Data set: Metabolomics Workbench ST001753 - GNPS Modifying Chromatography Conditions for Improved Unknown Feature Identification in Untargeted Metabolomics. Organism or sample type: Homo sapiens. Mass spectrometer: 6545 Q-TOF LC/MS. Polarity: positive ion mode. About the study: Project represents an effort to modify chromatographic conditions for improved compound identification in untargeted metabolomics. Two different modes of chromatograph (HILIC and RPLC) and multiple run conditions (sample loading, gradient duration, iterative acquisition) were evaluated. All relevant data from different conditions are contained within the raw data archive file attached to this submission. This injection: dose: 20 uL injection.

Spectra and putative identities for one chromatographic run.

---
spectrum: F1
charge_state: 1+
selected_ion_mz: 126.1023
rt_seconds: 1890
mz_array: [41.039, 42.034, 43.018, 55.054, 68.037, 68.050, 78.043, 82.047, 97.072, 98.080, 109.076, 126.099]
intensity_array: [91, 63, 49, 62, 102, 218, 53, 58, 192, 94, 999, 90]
label: ["C3H5+", "C2H4N+", null, "C4H7+", null, "C4H6N+", null, null, null, null, "C6H9N2+", null]
Ion C6H12N3+, likely [M+H]+ of C6H11N3; structure open. Likely class: Organonitrogen compounds. (p = 0.95)

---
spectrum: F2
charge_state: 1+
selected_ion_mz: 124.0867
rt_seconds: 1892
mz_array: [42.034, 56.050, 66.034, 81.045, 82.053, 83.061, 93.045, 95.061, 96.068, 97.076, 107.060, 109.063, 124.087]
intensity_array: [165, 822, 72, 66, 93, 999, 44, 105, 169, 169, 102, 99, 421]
label: ["C2H4N+", "C3H6N+", "C4H4N+", "C4H5N2+", null, "C4H7N2+", "C5H5N2+", "C5H7N2+", null, "C5H9N2+", "C6H7N2+", null, "C6H10N3+ (precursor)"]
Ion formula C6H10N3+; adduct and structure open. (p = 1.00)

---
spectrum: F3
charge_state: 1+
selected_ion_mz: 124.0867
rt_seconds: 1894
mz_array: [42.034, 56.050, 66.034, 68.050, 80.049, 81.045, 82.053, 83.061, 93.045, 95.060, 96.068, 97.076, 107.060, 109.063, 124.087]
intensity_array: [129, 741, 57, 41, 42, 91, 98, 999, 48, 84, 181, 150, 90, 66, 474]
label: ["C2H4N+", "C3H6N+", "C4H4N+", "C4H6N+", "C5H6N+", "C4H5N2+", null, "C4H7N2+", "C5H5N2+", "C5H7N2+", null, "C5H9N2+", "C6H7N2+", null, "C6H10N3+ (precursor)"]
Ion formula C6H10N3+; adduct and structure open. (p = 1.00)

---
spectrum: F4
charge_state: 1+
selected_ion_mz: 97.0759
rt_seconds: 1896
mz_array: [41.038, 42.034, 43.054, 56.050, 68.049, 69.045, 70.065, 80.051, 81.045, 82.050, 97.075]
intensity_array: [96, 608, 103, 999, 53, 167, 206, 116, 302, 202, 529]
label: ["C3H5+", "C2H4N+", "C3H7+", "C3H6N+", "C4H6N+", "C3H5N2+", "C4H8N+", null, "C4H5N2+", null, "C5H9N2+ (precursor)"]
Ion formula C5H9N2+; adduct and structure open. (p = 1.00)

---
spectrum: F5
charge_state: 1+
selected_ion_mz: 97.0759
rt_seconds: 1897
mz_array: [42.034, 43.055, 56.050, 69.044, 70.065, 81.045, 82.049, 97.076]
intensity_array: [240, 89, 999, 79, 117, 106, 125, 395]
label: ["C2H4N+", null, "C3H6N+", "C3H5N2+", "C4H8N+", "C4H5N2+", null, "C5H9N2+ (precursor)"]
Ion formula C5H9N2+; adduct and structure open. Likely class: Azoles. (p = 1.00)

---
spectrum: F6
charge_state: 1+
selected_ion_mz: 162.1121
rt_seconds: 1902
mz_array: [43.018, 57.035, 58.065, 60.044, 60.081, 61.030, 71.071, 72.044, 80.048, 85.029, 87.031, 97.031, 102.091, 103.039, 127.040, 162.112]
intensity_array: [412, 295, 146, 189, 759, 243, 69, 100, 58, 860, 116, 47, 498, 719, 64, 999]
label: ["C2H3O+", null, "C3H8N+", "C2H6NO+", "C3H10N+", null, null, "C3H6NO+", null, "C4H5O2+", null, null, "C5H12NO+", "C4H7O3+", null, "C7H16NO3+ (precursor)"]
Ion formula C7H16NO3+; adduct and structure open. Likely class: Organonitrogen compounds. (p = 1.00)

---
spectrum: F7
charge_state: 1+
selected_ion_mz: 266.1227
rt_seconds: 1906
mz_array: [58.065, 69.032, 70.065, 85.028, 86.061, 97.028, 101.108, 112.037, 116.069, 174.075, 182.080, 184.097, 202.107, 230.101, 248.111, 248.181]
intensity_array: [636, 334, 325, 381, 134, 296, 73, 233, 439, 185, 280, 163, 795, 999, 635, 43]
label: ["C3H8N+", null, "C4H8N+", "C4H5O2+", null, "C5H5O2+", null, null, null, "C7H12NO4+", "C9H12NO3+", "C9H14NO3+", "C9H16NO4+", "C10H16NO5+", null, null]
Ion C10H20NO7+, likely [M+H]+ of C10H19NO7; structure open. Likely class: Carboxylic acids and derivatives. (p = 0.99).
Structure candidates for C10H19NO7 [M+H]+, most likely first: 0.33 CCC(NCC(=O)C(O)C(O)C(O)CO)C(=O)O | 0.11 CC(C)(NCC(=O)C(O)C(O)C(O)CO)C(=O)O (in silico) | 0.05 1,3,4,5,6-pentahydroxy-1-morpholin-4-ylhexan-2-one, O=C(C(O)C(O)C(O)CO)C(O)N1CCOCC1 | 0.51 not listed

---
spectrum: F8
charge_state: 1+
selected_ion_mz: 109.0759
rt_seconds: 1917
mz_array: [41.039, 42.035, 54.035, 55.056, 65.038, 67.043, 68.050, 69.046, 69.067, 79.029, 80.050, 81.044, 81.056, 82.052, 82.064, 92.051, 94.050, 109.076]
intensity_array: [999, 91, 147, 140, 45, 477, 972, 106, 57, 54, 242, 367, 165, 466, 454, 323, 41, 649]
label: ["C3H5+", null, "C3H4N+", null, "C5H5+", null, "C4H6N+", null, null, "C4H3N2+", "C5H6N+", "C4H5N2+", null, null, null, null, null, "C6H9N2+ (precursor)"]
Ion formula C6H9N2+; adduct and structure open. (p = 1.00)

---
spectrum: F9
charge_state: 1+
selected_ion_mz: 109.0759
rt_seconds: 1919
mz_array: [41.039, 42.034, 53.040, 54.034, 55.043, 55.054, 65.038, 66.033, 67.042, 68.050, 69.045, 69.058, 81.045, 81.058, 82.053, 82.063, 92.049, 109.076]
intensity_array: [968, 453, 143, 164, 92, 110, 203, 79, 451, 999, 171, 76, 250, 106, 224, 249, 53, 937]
label: ["C3H5+", "C2H4N+", null, "C3H4N+", null, "C4H7+", "C5H5+", "C4H4N+", null, "C4H6N+", "C3H5N2+", null, "C4H5N2+", null, null, null, "C6H6N+", "C6H9N2+ (precursor)"]
Ion formula C6H9N2+; adduct and structure open. (p = 1.00)

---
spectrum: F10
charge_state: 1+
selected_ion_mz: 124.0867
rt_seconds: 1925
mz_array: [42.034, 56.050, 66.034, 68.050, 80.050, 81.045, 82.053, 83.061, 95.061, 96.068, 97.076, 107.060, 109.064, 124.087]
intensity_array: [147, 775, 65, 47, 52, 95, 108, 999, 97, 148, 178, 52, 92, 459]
label: ["C2H4N+", "C3H6N+", "C4H4N+", "C4H6N+", "C5H6N+", "C4H5N2+", null, "C4H7N2+", "C5H7N2+", null, "C5H9N2+", "C6H7N2+", null, "C6H10N3+ (precursor)"]
Ion formula C6H10N3+; adduct and structure open. (p = 1.00)

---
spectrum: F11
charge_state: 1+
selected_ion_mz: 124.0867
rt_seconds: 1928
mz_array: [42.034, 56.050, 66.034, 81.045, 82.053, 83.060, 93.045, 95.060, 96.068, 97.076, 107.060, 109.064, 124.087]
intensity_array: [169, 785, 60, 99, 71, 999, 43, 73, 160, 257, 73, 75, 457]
label: ["C2H4N+", "C3H6N+", "C4H4N+", "C4H5N2+", null, "C4H7N2+", "C5H5N2+", "C5H7N2+", null, "C5H9N2+", "C6H7N2+", null, "C6H10N3+ (precursor)"]
Ion formula C6H10N3+; adduct and structure open. (p = 1.00)

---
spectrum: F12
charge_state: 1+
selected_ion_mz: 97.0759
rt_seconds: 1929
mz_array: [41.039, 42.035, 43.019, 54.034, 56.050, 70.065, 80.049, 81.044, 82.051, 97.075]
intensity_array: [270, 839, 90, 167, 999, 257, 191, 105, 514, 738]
label: ["C3H5+", "C2H4N+", null, "C3H4N+", "C3H6N+", "C4H8N+", "C5H6N+", "C4H5N2+", null, "C5H9N2+ (precursor)"]
Ion formula C5H9N2+; adduct and structure open. (p = 1.00)

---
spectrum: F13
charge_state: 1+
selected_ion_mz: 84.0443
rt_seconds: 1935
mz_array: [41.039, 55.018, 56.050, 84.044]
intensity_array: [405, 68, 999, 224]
label: ["C3H5+", "C3H3O+", "C3H6N+", "C4H6NO+ (precursor)"]
Ion formula C4H6NO+; adduct and structure open. (p = 1.00)

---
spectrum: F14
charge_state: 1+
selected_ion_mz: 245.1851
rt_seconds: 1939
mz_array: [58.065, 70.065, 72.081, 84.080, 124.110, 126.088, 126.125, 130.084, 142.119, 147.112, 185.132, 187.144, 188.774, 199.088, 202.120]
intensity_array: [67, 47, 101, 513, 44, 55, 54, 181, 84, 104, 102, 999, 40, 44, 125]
label: ["C3H8N+", "C4H8N+", "C4H10N+", "C5H10N+", null, null, null, null, null, "C6H15N2O2+", null, "C9H19N2O2+", null, null, null]
Ion C12H25N2O3+, likely [M+H]+ of C12H24N2O3; structure open. (p = 0.95).
Structure candidates for C12H24N2O3 [M+H]+, most likely first: 0.13 CC(=O)CC(C)(C)NCCCCC(N)C(=O)O (in silico) | 0.87 not listed

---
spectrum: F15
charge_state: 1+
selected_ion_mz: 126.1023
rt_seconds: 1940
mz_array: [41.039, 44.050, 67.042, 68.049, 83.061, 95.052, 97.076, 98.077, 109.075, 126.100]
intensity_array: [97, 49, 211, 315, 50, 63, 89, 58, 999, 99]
label: ["C3H5+", "C2H6N+", null, "C4H6N+", "C4H7N2+", null, "C5H9N2+", null, "C6H9N2+", null]
Ion C6H12N3+, likely [M+H]+ of C6H11N3; structure open. Likely class: Organonitrogen compounds. (p = 0.97)

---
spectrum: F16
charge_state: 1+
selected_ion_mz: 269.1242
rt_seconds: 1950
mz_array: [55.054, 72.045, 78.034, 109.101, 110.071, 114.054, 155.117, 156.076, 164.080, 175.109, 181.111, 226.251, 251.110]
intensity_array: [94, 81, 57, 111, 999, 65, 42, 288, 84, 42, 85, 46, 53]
label: [null, "C3H6NO+", null, null, "C5H8N3+", "C5H8NO2+", null, "C6H10N3O2+", null, null, null, null, null]
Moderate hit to N-Acetyl-L-carnosine, CC(=O)NCCC(=O)NC(Cc1cnc[nH]1)C(=O)O; C11H16N4O4 as [M+H]+. The formula is firmer than the structure.

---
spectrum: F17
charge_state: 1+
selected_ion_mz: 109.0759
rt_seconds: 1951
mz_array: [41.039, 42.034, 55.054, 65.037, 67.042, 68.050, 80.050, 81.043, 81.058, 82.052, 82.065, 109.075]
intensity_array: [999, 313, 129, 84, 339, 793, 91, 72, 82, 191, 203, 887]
label: ["C3H5+", "C2H4N+", "C4H7+", "C5H5+", null, "C4H6N+", "C5H6N+", null, null, null, "C5H8N+", "C6H9N2+ (precursor)"]
Ion formula C6H9N2+; adduct and structure open. (p = 1.00)

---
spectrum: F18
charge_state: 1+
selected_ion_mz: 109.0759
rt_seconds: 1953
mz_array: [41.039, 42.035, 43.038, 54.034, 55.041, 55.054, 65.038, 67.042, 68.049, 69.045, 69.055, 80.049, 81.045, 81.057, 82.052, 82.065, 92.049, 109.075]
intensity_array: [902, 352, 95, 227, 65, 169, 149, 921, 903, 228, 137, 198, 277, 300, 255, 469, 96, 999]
label: ["C3H5+", null, null, "C3H4N+", null, "C4H7+", "C5H5+", null, "C4H6N+", "C3H5N2+", null, "C5H6N+", "C4H5N2+", null, null, "C5H8N+", "C6H6N+", "C6H9N2+ (precursor)"]
Ion formula C6H9N2+; adduct and structure open. (p = 1.00)

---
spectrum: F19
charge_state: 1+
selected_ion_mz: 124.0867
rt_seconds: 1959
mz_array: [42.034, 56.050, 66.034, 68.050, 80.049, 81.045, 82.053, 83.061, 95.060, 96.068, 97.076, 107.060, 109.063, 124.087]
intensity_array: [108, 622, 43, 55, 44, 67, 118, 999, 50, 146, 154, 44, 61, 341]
label: ["C2H4N+", "C3H6N+", "C4H4N+", "C4H6N+", "C5H6N+", "C4H5N2+", null, "C4H7N2+", "C5H7N2+", null, "C5H9N2+", "C6H7N2+", null, "C6H10N3+ (precursor)"]
Ion formula C6H10N3+; adduct and structure open. (p = 1.00)

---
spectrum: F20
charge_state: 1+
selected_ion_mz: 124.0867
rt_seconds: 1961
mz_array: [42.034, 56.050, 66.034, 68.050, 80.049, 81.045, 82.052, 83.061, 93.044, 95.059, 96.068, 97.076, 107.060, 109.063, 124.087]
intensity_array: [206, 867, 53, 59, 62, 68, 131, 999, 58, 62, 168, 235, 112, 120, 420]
label: ["C2H4N+", "C3H6N+", "C4H4N+", "C4H6N+", "C5H6N+", "C4H5N2+", null, "C4H7N2+", "C5H5N2+", "C5H7N2+", null, "C5H9N2+", "C6H7N2+", "C5H7N3+•", "C6H10N3+ (precursor)"]
Ion formula C6H10N3+; adduct and structure open. (p = 1.00)
